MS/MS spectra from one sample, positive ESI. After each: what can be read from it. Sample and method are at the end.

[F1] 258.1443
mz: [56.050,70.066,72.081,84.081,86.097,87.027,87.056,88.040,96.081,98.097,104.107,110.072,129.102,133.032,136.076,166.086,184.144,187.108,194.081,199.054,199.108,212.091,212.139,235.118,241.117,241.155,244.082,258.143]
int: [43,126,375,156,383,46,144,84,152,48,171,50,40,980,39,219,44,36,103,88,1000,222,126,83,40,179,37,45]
C11H20N3O4+; most likely C11H19N3O4 as [M+H]+. No structure assigned. Retention time: 374 s.
Peaks: m/z 258.143 precursor | m/z 241.117 C11H17N2O4+ loss of NH3 | m/z 212.139 C10H18N3O2+ loss of CH2O2 | m/z 212.091 C10H14NO4+ loss of CH6N2 | m/z 199.108 C9H15N2O3+ loss of C2H5NO | m/z 194.081 C10H12NO3+ loss of CH8N2O | m/z 184.144 C9H18N3O+ loss of C2H2O3 | m/z 166.086 C9H12NO2+ loss of C2H8N2O2 | m/z 110.072 C5H8N3+ | m/z 104.107 C5H14NO+ | m/z 98.097 C6H12N+ | m/z 96.081 C6H10N+ | m/z 88.040 C3H6NO2+ | m/z 87.056 C3H7N2O+ | m/z 86.097 C5H12N+ | m/z 84.081 C5H10N+ | m/z 72.081 C4H10N+ | m/z 70.066 C4H8N+ | m/z 56.050 C3H6N+

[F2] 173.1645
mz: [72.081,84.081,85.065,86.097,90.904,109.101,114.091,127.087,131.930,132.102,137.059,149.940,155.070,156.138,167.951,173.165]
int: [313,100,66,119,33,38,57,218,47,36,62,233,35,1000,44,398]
C9H21N2O+; most likely C9H20N2O as [M+H]+. No structure assigned. Likely class: Carboximidic acids and derivatives. Retention time: 377 s.
Peaks: m/z 173.165 precursor | m/z 156.138 C9H18NO+ loss of NH3 | m/z 114.091 C6H12NO+ loss of C3H9N | m/z 86.097 C5H12N+ loss of C4H9NO | m/z 85.065 C5H9O+ loss of C4H12N2 | m/z 84.081 C5H10N+ loss of C4H11NO | m/z 72.081 C4H10N+

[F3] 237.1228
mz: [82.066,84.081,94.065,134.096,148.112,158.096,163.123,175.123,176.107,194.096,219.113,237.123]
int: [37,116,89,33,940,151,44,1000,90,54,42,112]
The ion is C12H17N2O3+. Retention time: 377 s.
Peaks: m/z 237.123 precursor | m/z 219.113 C12H15N2O2+ loss of H2O | m/z 176.107 C11H14NO+ loss of CH3NO2 | m/z 175.123 C11H15N2+ loss of CH2O3 | m/z 163.123 C10H15N2+ loss of C2H2O3 | m/z 158.096 C11H12N+ loss of CH5NO3 | m/z 148.112 C10H14N+ loss of C2H3NO3 | m/z 94.065 C6H8N+ | m/z 84.081 C5H10N+
Possible structures for C12H18N2O4 [M+H-H2O]+ (probability): pyrraline, NC(CCCCn1c(C=O)ccc1CO)C(=O)O (25%) | other (75%)

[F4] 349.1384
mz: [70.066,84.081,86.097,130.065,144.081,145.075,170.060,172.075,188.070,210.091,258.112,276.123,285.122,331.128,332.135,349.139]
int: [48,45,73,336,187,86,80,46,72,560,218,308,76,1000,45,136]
C17H21N2O6+; most likely C17H20N2O6 as [M+H]+. No structure assigned. Retention time: 378 s.
Peaks: m/z 349.139 precursor | m/z 331.128 C17H19N2O5+ loss of H2O | m/z 285.122 C16H17N2O3+ loss of CH2O2 + H2O | m/z 276.123 C15H18NO4+ loss of C2H3NO2 | m/z 258.112 C15H16NO3+ loss of C2H5NO3 | m/z 210.091 C14H12NO+ | m/z 188.070 C11H10NO2+ | m/z 172.075 C11H10NO+ | m/z 170.060 C11H8NO+ | m/z 145.075 C9H9N2+ | m/z 144.081 C10H10N+ | m/z 130.065 C9H8N+ | m/z 86.097 C5H12N+ | m/z 84.081 C5H10N+ | m/z 70.066 C4H8N+
Possible structures for C17H20N2O6 [M+H]+ (probability): O=CC(O)C(O)CC(O)C1NC(C(=O)O)Cc2c1[nH]c1ccccc21 (in silico) (12%) | other (88%)

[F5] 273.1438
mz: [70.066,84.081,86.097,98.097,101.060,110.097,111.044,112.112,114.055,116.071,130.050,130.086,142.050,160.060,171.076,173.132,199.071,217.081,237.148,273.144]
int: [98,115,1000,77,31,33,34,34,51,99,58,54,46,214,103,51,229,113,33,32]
C12H21N2O5+; most likely C12H20N2O5 as [M+H]+. No structure assigned. Retention time: 379 s.
Peaks: m/z 273.144 precursor | m/z 217.081 C8H13N2O5+ loss of C4H8 | m/z 199.071 C8H11N2O4+ loss of C4H10O | m/z 171.076 C7H11N2O3+ | m/z 160.060 C6H10NO4+ | m/z 142.050 C6H8NO3+ | m/z 130.086 C6H12NO2+ | m/z 130.050 C5H8NO3+ | m/z 116.071 C5H10NO2+ | m/z 114.055 C5H8NO2+ | m/z 98.097 C6H12N+ | m/z 86.097 C5H12N+ | m/z 84.081 C5H10N+ | m/z 70.066 C4H8N+

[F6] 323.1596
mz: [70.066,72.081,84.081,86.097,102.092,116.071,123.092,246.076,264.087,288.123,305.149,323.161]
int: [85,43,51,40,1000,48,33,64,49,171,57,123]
Ion formula probably C16H23N2O5+. Retention time: 380 s.
Peaks: m/z 323.161 precursor | m/z 305.149 C16H21N2O4+ loss of H2O | m/z 288.123 C16H18NO4+ loss of H2O + NH3 | m/z 264.087 C13H14NO5+ loss of C3H9N | m/z 246.076 C13H12NO4+ loss of C3H11NO | m/z 116.071 C5H10NO2+ | m/z 102.092 C5H12NO+ | m/z 86.097 C5H12N+ | m/z 84.081 C5H10N+ | m/z 72.081 C4H10N+ | m/z 70.066 C4H8N+

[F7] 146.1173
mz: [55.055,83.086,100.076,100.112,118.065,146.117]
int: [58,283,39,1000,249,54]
The ion is C7H16NO2+. Likely class: Carboxylic acids and derivatives. Retention time: 380 s.
Peaks: m/z 146.117 precursor | m/z 100.112 C6H14N+ loss of CH2O2 | m/z 83.086 C6H11+ loss of CH5NO2 | m/z 55.055 C4H7+ loss of C3H9NO2

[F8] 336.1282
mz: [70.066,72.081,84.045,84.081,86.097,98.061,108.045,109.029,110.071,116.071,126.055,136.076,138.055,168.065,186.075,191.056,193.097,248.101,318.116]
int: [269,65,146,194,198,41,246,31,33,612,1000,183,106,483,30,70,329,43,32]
The ion is C13H22NO9+. Retention time: 381 s.
Peaks: m/z 191.056 C7H11O6+ | m/z 168.065 C8H10NO3+ | m/z 138.055 C7H8NO2+ | m/z 136.076 C8H10NO+ | m/z 126.055 C6H8NO2+ | m/z 116.071 C5H10NO2+ | m/z 108.045 C6H6NO+ | m/z 98.061 C5H8NO+ | m/z 86.097 C5H12N+ | m/z 84.081 C5H10N+ | m/z 84.045 C4H6NO+ | m/z 72.081 C4H10N+ | m/z 70.066 C4H8N+

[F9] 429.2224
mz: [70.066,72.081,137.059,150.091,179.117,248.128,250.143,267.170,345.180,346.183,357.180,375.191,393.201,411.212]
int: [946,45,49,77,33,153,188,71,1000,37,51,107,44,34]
C20H33N2O8+; most likely C20H32N2O8 as [M+H]+. No structure assigned. Likely class: Phenols. Retention time: 381 s.
Peaks: m/z 393.201 C20H29N2O6+ loss of 2 H2O | m/z 375.191 C20H27N2O5+ loss of 3 H2O | m/z 357.180 C20H25N2O4+ loss of H8O4 | m/z 345.180 C19H25N2O4+ loss of CH8O4 | m/z 267.170 C14H23N2O3+ | m/z 250.143 C14H20NO3+ | m/z 248.128 C14H18NO3+ | m/z 150.091 C9H12NO+ | m/z 137.059 C8H9O2+ | m/z 72.081 C4H10N+ | m/z 70.066 C4H8N+
Possible structures for C20H32N2O8 [M+H]+ (probability): COc1cc(CCC(=O)NCCCCNCC(=O)C(O)C(O)C(O)CO)ccc1O (in silico) (22%) | other (78%)

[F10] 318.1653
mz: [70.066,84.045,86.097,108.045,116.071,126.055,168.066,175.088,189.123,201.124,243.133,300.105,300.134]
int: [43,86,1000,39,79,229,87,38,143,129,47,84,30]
C13H24N3O6+; most likely C13H23N3O6 as [M+H]+. No structure assigned. Likely class: Carboxylic acids and derivatives. Retention time: 382 s.
Peaks: m/z 243.133 C11H19N2O4+ loss of C2H5NO2 | m/z 201.124 C9H17N2O3+ | m/z 189.123 C8H17N2O3+ | m/z 168.066 C8H10NO3+ | m/z 126.055 C6H8NO2+ | m/z 116.071 C5H10NO2+ | m/z 86.097 C5H12N+ | m/z 84.045 C4H6NO+ | m/z 70.066 C4H8N+
Possible structures for C13H23N3O6 [M+H]+ (probability): gamma-Glu-Leu-Gly, CC(C)CC(NC(=O)CCC(N)C(=O)O)C(=O)NCC(=O)O (15%) | CCC(C)C(NC(=O)CCC(N)C(=O)O)C(=O)NCC(=O)O (in silico) (10%) | other (75%)

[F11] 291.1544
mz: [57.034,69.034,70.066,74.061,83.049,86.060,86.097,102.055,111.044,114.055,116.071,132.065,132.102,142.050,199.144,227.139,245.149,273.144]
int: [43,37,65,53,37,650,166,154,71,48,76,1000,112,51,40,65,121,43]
C12H23N2O6+; most likely C12H22N2O6 as [M+H]+. No structure assigned. Likely class: Carboxylic acids and derivatives. Retention time: 383 s.
Peaks: m/z 273.144 C12H21N2O5+ loss of H2O | m/z 245.149 C11H21N2O4+ loss of CH2O2 | m/z 227.139 C11H19N2O3+ loss of CH2O2 + H2O | m/z 199.144 C10H19N2O2+ loss of C2H4O4 | m/z 142.050 C6H8NO3+ | m/z 132.102 C6H14NO2+ | m/z 132.065 C5H10NO3+ | m/z 116.071 C5H10NO2+ | m/z 114.055 C5H8NO2+ | m/z 111.044 C6H7O2+ | m/z 102.055 C4H8NO2+ | m/z 86.097 C5H12N+ | m/z 86.060 C4H8NO+ | m/z 74.061 C3H8NO+ | m/z 70.066 C4H8N+ | m/z 57.034 C3H5O+
Possible structures for C12H22N2O6 [M+H]+ (probability): CCC(C)C(NC(=O)CNC(C(=O)O)C(C)O)C(=O)O (in silico) (7%) | CC(C)CC(NC(=O)CNC(C(=O)O)C(C)O)C(=O)O (in silico) (6%) | other (87%)

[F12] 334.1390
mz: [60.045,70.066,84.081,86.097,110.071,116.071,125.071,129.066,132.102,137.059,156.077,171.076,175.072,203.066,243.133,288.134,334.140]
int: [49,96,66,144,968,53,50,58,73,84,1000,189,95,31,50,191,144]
C16H20N3O5+; most likely C16H19N3O5 as [M+H]+. No structure assigned. Likely class: Carboxylic acids and derivatives. Retention time: 383 s.
Peaks: m/z 334.140 precursor | m/z 288.134 C15H18N3O3+ loss of CH2O2 | m/z 175.072 C6H11N2O4+ | m/z 171.076 C7H11N2O3+ | m/z 156.077 C6H10N3O2+ | m/z 137.059 C8H9O2+ | m/z 132.102 C6H14NO2+ | m/z 129.066 C5H9N2O2+ | m/z 125.071 C6H9N2O+ | m/z 116.071 C5H10NO2+ | m/z 110.071 C5H8N3+ | m/z 86.097 C5H12N+ | m/z 84.081 C5H10N+ | m/z 70.066 C4H8N+ | m/z 60.045 C2H6NO+
Possible structures for C16H19N3O5 [M+H]+ (probability): COc1cc(CCC(=O)NC(Cc2cnc[nH]2)C(=O)O)ccc1O (in silico) (15%) | other (85%)

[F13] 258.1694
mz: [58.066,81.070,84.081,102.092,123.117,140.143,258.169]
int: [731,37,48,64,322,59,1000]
C13H24NO4+; most likely C13H23NO4 as [M+H]+. No structure assigned. Retention time: 384 s.
Peaks: m/z 258.169 precursor | m/z 140.143 C9H18N+ | m/z 123.117 C9H15+ | m/z 102.092 C5H12NO+ | m/z 84.081 C5H10N+ | m/z 81.070 C6H9+ | m/z 58.066 C3H8N+
Possible structures for C13H23NO4 [M+H]+ (probability): 4-oxo-4-(2,2,6,6-tetramethylpiperidin-4-yl)oxybutanoic acid, CC1(C)CC(OC(=O)CCC(=O)O)CC(C)(C)N1 (39%) | COC(=O)CC(=O)OC1CC(C)(C)NC(C)(C)C1 (7%) | other (54%)

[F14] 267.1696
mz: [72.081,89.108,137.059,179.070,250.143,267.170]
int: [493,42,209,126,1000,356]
The ion is C14H23N2O3+. Retention time: 386 s.
Peaks: m/z 267.170 precursor | m/z 250.143 C14H20NO3+ loss of NH3 | m/z 179.070 C10H11O3+ loss of C4H12N2 | m/z 137.059 C8H9O2+ | m/z 89.108 C4H13N2+ | m/z 72.081 C4H10N+

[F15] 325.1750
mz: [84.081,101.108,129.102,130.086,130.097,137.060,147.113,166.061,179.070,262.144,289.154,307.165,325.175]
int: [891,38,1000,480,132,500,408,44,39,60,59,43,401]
C16H25N2O5+; most likely C16H24N2O5 as [M+H]+. No structure assigned. Retention time: 386 s.
Peaks: m/z 325.175 precursor | m/z 307.165 C16H23N2O4+ loss of H2O | m/z 289.154 C16H21N2O3+ loss of 2 H2O | m/z 262.144 C15H20NO3+ loss of CH5NO2 | m/z 147.113 C6H15N2O2+ | m/z 137.060 C8H9O2+ | m/z 130.086 C6H12NO2+ | m/z 129.102 C6H13N2O+ | m/z 84.081 C5H10N+
Possible structures for C16H24N2O5 [M+H]+ (probability): COc1cc(CCC(=O)NC(CCCCN)C(=O)O)ccc1O (in silico) (9%) | COc1ccc(CCC(=O)NC(CCCCN)C(=O)O)cc1O (in silico) (3%) | other (88%)

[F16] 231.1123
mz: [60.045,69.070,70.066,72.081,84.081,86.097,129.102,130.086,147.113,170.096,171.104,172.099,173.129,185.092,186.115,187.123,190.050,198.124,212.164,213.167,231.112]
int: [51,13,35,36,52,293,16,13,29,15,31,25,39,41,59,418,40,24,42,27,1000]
The ion is C13H15N2O2+. Retention time: 386 s.
Peaks: m/z 231.112 precursor | m/z 187.123 C12H15N2+ loss of CO2 | m/z 186.115 C12H14N2+• | m/z 84.081 C5H10N+ | m/z 72.081 C4H10N+ | m/z 70.066 C4H8N+ | m/z 60.045 C2H6NO+

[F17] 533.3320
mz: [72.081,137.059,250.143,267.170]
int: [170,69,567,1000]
The ion is C28H45N4O6+. Likely class: Phenols. Retention time: 387 s.
Peaks: m/z 267.170 C14H23N2O3+ | m/z 250.143 C14H20NO3+ | m/z 137.059 C8H9O2+ | m/z 72.081 C4H10N+

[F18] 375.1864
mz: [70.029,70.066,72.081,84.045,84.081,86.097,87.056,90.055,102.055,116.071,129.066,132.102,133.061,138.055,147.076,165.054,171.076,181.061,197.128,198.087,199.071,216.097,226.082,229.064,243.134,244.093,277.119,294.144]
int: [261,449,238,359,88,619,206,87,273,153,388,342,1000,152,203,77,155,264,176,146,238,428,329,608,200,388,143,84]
C15H27N4O7+; most likely C15H26N4O7 as [M+H]+. No structure assigned. Retention time: 388 s.
Peaks: m/z 277.119 C14H17N2O4+ loss of CH10N2O3 | m/z 244.093 C9H14N3O5+ | m/z 243.134 C11H19N2O4+ | m/z 226.082 C9H12N3O4+ | m/z 216.097 C8H14N3O4+ | m/z 199.071 C8H11N2O4+ | m/z 198.087 C8H12N3O3+ | m/z 197.128 C10H17N2O2+ | m/z 181.061 C8H9N2O3+ | m/z 171.076 C7H11N2O3+ | m/z 165.054 C9H9O3+ | m/z 147.076 C5H11N2O3+ | m/z 138.055 C7H8NO2+ | m/z 133.061 C4H9N2O3+ | m/z 132.102 C6H14NO2+ | m/z 129.066 C5H9N2O2+ | m/z 116.071 C5H10NO2+ | m/z 102.055 C4H8NO2+ | m/z 90.055 C3H8NO2+ | m/z 87.056 C3H7N2O+ | m/z 86.097 C5H12N+ | m/z 84.081 C5H10N+ | m/z 84.045 C4H6NO+ | m/z 72.081 C4H10N+ | m/z 70.066 C4H8N+ | m/z 70.029 C3H4NO+

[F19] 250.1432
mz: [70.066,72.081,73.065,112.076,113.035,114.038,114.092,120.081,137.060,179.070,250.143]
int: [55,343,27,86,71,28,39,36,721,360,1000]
The ion is C14H20NO3+. Likely class: Phenols. Retention time: 388 s.
Peaks: m/z 250.143 precursor | m/z 179.070 C10H11O3+ loss of C4H9N | m/z 137.060 C8H9O2+ | m/z 120.081 C8H10N+ | m/z 114.092 C6H12NO+ | m/z 112.076 C6H10NO+ | m/z 72.081 C4H10N+ | m/z 70.066 C4H8N+

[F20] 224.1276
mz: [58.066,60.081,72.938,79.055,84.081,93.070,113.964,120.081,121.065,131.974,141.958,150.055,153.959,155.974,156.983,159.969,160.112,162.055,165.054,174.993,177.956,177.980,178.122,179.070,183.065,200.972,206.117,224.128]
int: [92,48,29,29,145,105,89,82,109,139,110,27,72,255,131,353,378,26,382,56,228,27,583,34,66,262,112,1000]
The ion is C12H18NO3+. Likely class: Carboxylic acids and derivatives. Retention time: 389 s.
Peaks: m/z 224.128 precursor | m/z 206.117 C12H16NO2+ loss of H2O | m/z 179.070 C10H11O3+ loss of C2H7N | m/z 178.122 C11H16NO+ loss of CH2O2 | m/z 165.054 C9H9O3+ loss of C3H9N | m/z 162.055 C9H8NO2+ loss of C3H10O | m/z 160.112 C11H14N+ loss of CH2O2 + H2O | m/z 150.055 C8H8NO2+ loss of C4H10O | m/z 121.065 C8H9O+ | m/z 120.081 C8H10N+ | m/z 93.070 C7H9+ | m/z 84.081 C5H10N+ | m/z 79.055 C6H7+ | m/z 60.081 C3H10N+ | m/z 58.066 C3H8N+

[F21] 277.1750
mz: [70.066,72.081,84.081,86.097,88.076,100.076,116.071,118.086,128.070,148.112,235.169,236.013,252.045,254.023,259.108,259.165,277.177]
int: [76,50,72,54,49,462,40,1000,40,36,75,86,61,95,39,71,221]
C12H25N2O5+; most likely C12H24N2O5 as [M+H]+. No structure assigned. Likely class: Carboxylic acids and derivatives. Retention time: 390 s.
Peaks: m/z 277.177 precursor | m/z 259.165 C12H23N2O4+ loss of H2O | m/z 128.070 C6H10NO2+ | m/z 118.086 C5H12NO2+ | m/z 116.071 C5H10NO2+ | m/z 100.076 C5H10NO+ | m/z 88.076 C4H10NO+ | m/z 86.097 C5H12N+ | m/z 84.081 C5H10N+ | m/z 72.081 C4H10N+ | m/z 70.066 C4H8N+

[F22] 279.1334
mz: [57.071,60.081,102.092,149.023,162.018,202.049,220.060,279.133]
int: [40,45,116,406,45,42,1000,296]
Ion formula probably C14H19N2O4+. Retention time: 392 s.
Peaks: m/z 279.133 precursor | m/z 220.060 C11H10NO4+ loss of C3H9N | m/z 202.049 C11H8NO3+ loss of C3H11NO | m/z 149.023 C8H5O3+ | m/z 102.092 C5H12NO+ | m/z 60.081 C3H10N+ | m/z 57.071 C4H9+
Possible structures for C14H19N2O4 [M]+ (probability): C[N+](C)(C)CC(O)CC(=O)Oc1ccccc1N=C=O (in silico) (6%) | C[N+](C)(C)CC(O)CC(=O)Oc1cccc(N=C=O)c1 (in silico) (4%) | other (90%)

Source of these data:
Organism: Mus musculus
Sample: treatment: high-fat diet
Dataset: The effect of Hyperoside in High-fat Fed mus on Metabolism
